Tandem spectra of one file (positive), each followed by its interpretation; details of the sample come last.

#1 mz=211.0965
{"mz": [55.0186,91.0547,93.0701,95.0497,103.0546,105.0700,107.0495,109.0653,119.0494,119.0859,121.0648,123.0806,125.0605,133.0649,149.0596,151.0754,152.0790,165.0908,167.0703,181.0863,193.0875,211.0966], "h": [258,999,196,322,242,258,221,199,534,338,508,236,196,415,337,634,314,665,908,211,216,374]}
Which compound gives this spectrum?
Composition C11H15O4+; not identified further. Estimated probability 1.00. Energy setting: 27.5.
Peaks: 211.0966 C11H15O4+ precursor; 181.0863 C10H13O3+ loss of CH2O; 167.0703 C9H11O3+ loss of C2H4O; 165.0908 C10H13O2+ loss of CH2O2; 151.0754 C9H11O2+ loss of C2H4O2; 149.0596 C9H9O2+ loss of C2H6O2; 133.0649 C9H9O+ loss of C2H6O3; 125.0605 C7H9O2+ loss of C4H6O2; 123.0806 C8H11O+ loss of C3H4O3; 121.0648 C8H9O+ loss of C3H6O3; 119.0859 C9H11+ loss of C2H4O4; 119.0494 C8H7O+ loss of C3H8O3; 109.0653 C7H9O+ loss of C4H6O3; 107.0495 C7H7O+ loss of C4H8O3; 105.0700 C8H9+ loss of C3H6O4; 103.0546 C8H7+ loss of C3H8O4; 95.0497 C6H7O+ loss of C5H8O3; 93.0701 C7H9+ loss of C4H6O4; 91.0547 C7H7+ loss of C4H8O4; 55.0186 C3H3O+ loss of C8H12O3

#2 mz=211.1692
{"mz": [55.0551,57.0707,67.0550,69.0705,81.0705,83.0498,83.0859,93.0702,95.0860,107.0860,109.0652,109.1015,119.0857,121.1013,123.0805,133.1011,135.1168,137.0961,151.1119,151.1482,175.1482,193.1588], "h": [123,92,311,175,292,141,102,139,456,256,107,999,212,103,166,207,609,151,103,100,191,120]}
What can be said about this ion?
Composition C13H23O2+; not identified further. Estimated probability 1.00. Energy setting: 27.5.
Peaks: 193.1588 C13H21O+ loss of H2O; 175.1482 C13H19+ loss of 2 H2O; 151.1482 C11H19+ loss of C2H4O2; 151.1119 C10H15O+ loss of C3H8O; 137.0961 C9H13O+ loss of C4H10O; 135.1168 C10H15+ loss of C3H8O2; 133.1011 C10H13+ loss of C3H10O2; 123.0805 C8H11O+ loss of C5H12O; 121.1013 C9H13+ loss of C4H10O2; 109.1015 C8H13+ loss of C5H10O2; 109.0652 C7H9O+ loss of C6H14O; 107.0860 C8H11+ loss of C5H12O2; 95.0860 C7H11+ loss of C6H12O2; 93.0702 C7H9+ loss of C6H14O2; 83.0859 C6H11+ loss of C7H12O2; 83.0498 C5H7O+ loss of C8H16O; 81.0705 C6H9+ loss of C7H14O2; 69.0705 C5H9+ loss of C8H14O2; 67.0550 C5H7+ loss of C8H16O2; 57.0707 C4H9+ loss of C9H14O2; 55.0551 C4H7+ loss of C9H16O2

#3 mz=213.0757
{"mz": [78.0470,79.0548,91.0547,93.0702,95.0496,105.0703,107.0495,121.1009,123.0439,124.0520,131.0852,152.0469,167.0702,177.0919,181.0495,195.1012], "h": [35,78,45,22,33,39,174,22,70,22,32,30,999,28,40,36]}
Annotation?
Level 3: related to the [M+H]+ ion of 3,4-dimethoxyphenylacetic acid, COc1ccc(CC(=O)O)cc1OC, with +O (+15.9949 Da). That gives C10H12O5 ([M+H]+). The formula is firmer than the structure. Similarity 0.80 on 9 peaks. Energy setting: 27.5.
Peaks: 167.0702 C9H11O3+ loss of CH2O2; 123.0439 C7H7O2+ loss of C3H6O3; 107.0495 C7H7O+ loss of C3H6O4; 95.0496 C6H7O+ loss of C4H6O4; 91.0547 C7H7+ loss of C3H6O5; 79.0548 C6H7+ loss of C4H6O5

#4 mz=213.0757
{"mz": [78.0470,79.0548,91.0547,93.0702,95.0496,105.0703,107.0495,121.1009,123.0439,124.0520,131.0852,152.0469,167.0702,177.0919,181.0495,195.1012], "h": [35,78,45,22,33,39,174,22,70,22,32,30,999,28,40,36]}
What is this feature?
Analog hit: 3,4-dimethoxyphenylacetic acid | COc1ccc(CC(=O)O)cc1OC | [M+H]+ | delta +15.9949 | +O. Likely C10H12O5, observed as [M+H]+. The link is tentative. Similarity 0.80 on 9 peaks. Energy setting: 27.5.
Peaks: 167.0702 C9H11O3+ loss of CH2O2; 123.0439 C7H7O2+ loss of C3H6O3; 107.0495 C7H7O+ loss of C3H6O4; 95.0496 C6H7O+ loss of C4H6O4; 91.0547 C7H7+ loss of C3H6O5; 79.0548 C6H7+ loss of C4H6O5

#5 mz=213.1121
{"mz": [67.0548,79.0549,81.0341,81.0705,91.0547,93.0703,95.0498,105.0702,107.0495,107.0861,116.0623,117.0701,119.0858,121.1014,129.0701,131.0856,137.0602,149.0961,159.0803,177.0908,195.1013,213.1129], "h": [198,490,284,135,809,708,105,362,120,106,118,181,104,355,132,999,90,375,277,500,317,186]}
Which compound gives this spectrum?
Likely formula C11H16O4 ([M+H]+, ion C11H17O4+). Estimated probability 0.94. Energy setting: 27.5.
Peaks: 213.1129 C11H17O4+ precursor; 195.1013 C11H15O3+ loss of H2O; 177.0908 C11H13O2+ loss of 2 H2O; 159.0803 C11H11O+ loss of 3 H2O; 149.0961 C10H13O+ loss of CH2O2 + H2O; 137.0602 C8H9O2+ loss of C3H8O2; 131.0856 C10H11+ loss of CH6O4; 129.0701 C10H9+ loss of CH8O4; 121.1014 C9H13+ loss of C2H4O4; 119.0858 C9H11+ loss of C2H6O4; 117.0701 C9H9+ loss of C2H8O4; 116.0623 C9H8+•; 107.0861 C8H11+ loss of C3H6O4; 107.0495 C7H7O+ loss of C4H10O3; 105.0702 C8H9+ loss of C3H8O4; 95.0498 C6H7O+ loss of C5H10O3; 93.0703 C7H9+ loss of C4H8O4; 91.0547 C7H7+ loss of C4H10O4; 81.0705 C6H9+ loss of C5H8O4; 81.0341 C5H5O+ loss of C6H12O3; 79.0549 C6H7+ loss of C5H10O4; 67.0548 C5H7+ loss of C6H10O4

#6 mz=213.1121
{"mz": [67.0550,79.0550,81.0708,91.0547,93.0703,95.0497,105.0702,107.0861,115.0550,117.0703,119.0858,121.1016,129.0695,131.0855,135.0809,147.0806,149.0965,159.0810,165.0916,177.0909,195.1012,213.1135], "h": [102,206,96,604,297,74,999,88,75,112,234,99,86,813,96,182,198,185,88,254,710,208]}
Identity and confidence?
Likely formula C11H16O4 ([M+H]+, ion C11H17O4+). Estimated probability 0.87. Energy setting: 27.5.
Peaks: 213.1135 C11H17O4+ precursor; 195.1012 C11H15O3+ loss of H2O; 177.0909 C11H13O2+ loss of 2 H2O; 165.0916 C10H13O2+ loss of CH4O2; 159.0810 C11H11O+ loss of 3 H2O; 149.0965 C10H13O+ loss of CH2O2 + H2O; 147.0806 C10H11O+ loss of CH6O3; 135.0809 C9H11O+ loss of C2H6O3; 131.0855 C10H11+ loss of CH6O4; 129.0695 C10H9+ loss of CH8O4; 121.1016 C9H13+ loss of C2H4O4; 119.0858 C9H11+ loss of C2H6O4; 117.0703 C9H9+ loss of C2H8O4; 115.0550 C9H7+ loss of C2H10O4; 107.0861 C8H11+ loss of C3H6O4; 105.0702 C8H9+ loss of C3H8O4; 95.0497 C6H7O+ loss of C5H10O3; 93.0703 C7H9+ loss of C4H8O4; 91.0547 C7H7+ loss of C4H10O4; 81.0708 C6H9+ loss of C5H8O4; 79.0550 C6H7+ loss of C5H10O4; 67.0550 C5H7+ loss of C6H10O4

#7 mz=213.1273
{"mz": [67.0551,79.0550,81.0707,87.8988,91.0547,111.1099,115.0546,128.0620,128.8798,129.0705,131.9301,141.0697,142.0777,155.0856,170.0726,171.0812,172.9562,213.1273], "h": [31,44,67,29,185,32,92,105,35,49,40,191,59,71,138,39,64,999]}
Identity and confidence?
Composition C15H17O+; not identified further. Estimated probability 0.99. Energy setting: 27.5.
Peaks: 213.1273 C15H17O+ precursor; 171.0812 C12H11O+ loss of C3H6; 170.0726 C12H10O+•; 155.0856 C12H11+ loss of C3H6O; 142.0777 C11H10+•; 141.0697 C11H9+ loss of C4H8O; 129.0705 C10H9+ loss of C5H8O; 128.0620 C10H8+•; 115.0546 C9H7+ loss of C6H10O; 91.0547 C7H7+ loss of C8H10O; 81.0707 C6H9+ loss of C9H8O; 79.0550 C6H7+ loss of C9H10O; 67.0551 C5H7+ loss of C10H10O

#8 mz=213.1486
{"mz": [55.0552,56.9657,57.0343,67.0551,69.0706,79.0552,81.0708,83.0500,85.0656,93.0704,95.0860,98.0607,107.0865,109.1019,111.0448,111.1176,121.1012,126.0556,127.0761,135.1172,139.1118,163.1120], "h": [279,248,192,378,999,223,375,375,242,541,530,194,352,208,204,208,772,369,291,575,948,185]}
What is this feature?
Composition C12H21O3+; not identified further. Estimated probability 1.00. Energy setting: 27.5.
Peaks: 163.1120 C11H15O+ loss of CH6O2; 139.1118 C9H15O+ loss of C3H6O2; 135.1172 C10H15+ loss of C2H6O3; 127.0761 C7H11O2+ loss of C5H10O; 121.1012 C9H13+ loss of C3H8O3; 111.1176 C8H15+ loss of C4H6O3; 111.0448 C6H7O2+ loss of C6H14O; 109.1019 C8H13+ loss of C4H8O3; 107.0865 C8H11+ loss of C4H10O3; 95.0860 C7H11+ loss of C5H10O3; 93.0704 C7H9+ loss of C5H12O3; 85.0656 C5H9O+ loss of C7H12O2; 83.0500 C5H7O+ loss of C7H14O2; 81.0708 C6H9+ loss of C6H12O3; 79.0552 C6H7+ loss of C6H14O3; 69.0706 C5H9+ loss of C7H12O3; 67.0551 C5H7+ loss of C7H14O3; 57.0343 C3H5O+ loss of C9H16O2; 55.0552 C4H7+ loss of C8H14O3

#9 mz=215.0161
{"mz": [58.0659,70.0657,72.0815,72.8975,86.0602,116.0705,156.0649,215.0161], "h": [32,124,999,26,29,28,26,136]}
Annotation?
No confident match or formula. Energy setting: 27.5.

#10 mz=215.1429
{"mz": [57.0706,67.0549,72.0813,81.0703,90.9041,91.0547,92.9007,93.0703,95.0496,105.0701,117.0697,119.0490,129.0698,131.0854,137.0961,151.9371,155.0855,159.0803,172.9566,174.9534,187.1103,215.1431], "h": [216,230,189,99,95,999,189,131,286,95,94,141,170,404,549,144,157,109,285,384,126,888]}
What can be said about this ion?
Composition C15H19O+; not identified further. Estimated probability 1.00. Energy setting: 27.5.
Peaks: 215.1431 C15H19O+ precursor; 159.0803 C11H11O+ loss of C4H8; 155.0855 C12H11+ loss of C3H8O; 137.0961 C9H13O+ loss of C6H6; 131.0854 C10H11+ loss of C5H8O; 129.0698 C10H9+ loss of C5H10O; 119.0490 C8H7O+ loss of C7H12; 117.0697 C9H9+ loss of C6H10O; 105.0701 C8H9+ loss of C7H10O; 95.0496 C6H7O+ loss of C9H12; 93.0703 C7H9+ loss of C8H10O; 91.0547 C7H7+ loss of C8H12O; 81.0703 C6H9+ loss of C9H10O; 67.0549 C5H7+ loss of C10H12O; 57.0706 C4H9+ loss of C11H10O

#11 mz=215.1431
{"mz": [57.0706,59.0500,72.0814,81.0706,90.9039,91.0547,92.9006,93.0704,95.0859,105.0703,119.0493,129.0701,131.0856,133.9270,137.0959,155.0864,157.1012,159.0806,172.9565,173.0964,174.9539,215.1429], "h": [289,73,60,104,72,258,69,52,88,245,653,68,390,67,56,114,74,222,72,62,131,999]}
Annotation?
Composition C15H19O+; not identified further. Estimated probability 1.00. Energy setting: 27.5.
Peaks: 215.1429 C15H19O+ precursor; 173.0964 C12H13O+ loss of C3H6; 159.0806 C11H11O+ loss of C4H8; 157.1012 C12H13+ loss of C3H6O; 155.0864 C12H11+ loss of C3H8O; 137.0959 C9H13O+ loss of C6H6; 131.0856 C10H11+ loss of C5H8O; 129.0701 C10H9+ loss of C5H10O; 119.0493 C8H7O+ loss of C7H12; 105.0703 C8H9+ loss of C7H10O; 95.0859 C7H11+ loss of C8H8O; 93.0704 C7H9+ loss of C8H10O; 91.0547 C7H7+ loss of C8H12O; 81.0706 C6H9+ loss of C9H10O; 59.0500 C3H7O+ loss of C12H12; 57.0706 C4H9+ loss of C11H10O

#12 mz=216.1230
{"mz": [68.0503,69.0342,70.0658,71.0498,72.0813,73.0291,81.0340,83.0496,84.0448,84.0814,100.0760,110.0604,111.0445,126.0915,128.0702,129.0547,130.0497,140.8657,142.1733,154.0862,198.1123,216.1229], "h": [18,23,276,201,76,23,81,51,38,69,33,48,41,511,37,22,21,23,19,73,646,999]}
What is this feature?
Composition C10H18NO4+; not identified further. Estimated probability 1.00. Energy setting: 27.5.
Peaks: 216.1229 C10H18NO4+ precursor; 198.1123 C10H16NO3+ loss of H2O; 154.0862 C8H12NO2+ loss of C2H6O2; 128.0702 C6H10NO2+ loss of C4H8O2; 126.0915 C7H12NO+ loss of C3H6O3; 111.0445 C6H7O2+ loss of C4H11NO2; 110.0604 C6H8NO+ loss of C4H10O3; 100.0760 C5H10NO+ loss of C5H8O3; 84.0814 C5H10N+ loss of C5H8O4; 84.0448 C4H6NO+ loss of C6H12O3; 83.0496 C5H7O+ loss of C5H11NO3; 81.0340 C5H5O+ loss of C5H13NO3; 72.0813 C4H10N+ loss of C6H8O4; 71.0498 C4H7O+ loss of C6H11NO3; 70.0658 C4H8N+ loss of C6H10O4

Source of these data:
Source given for the study: Ginkgo biloba
MS platform: Q Exactive
Dataset: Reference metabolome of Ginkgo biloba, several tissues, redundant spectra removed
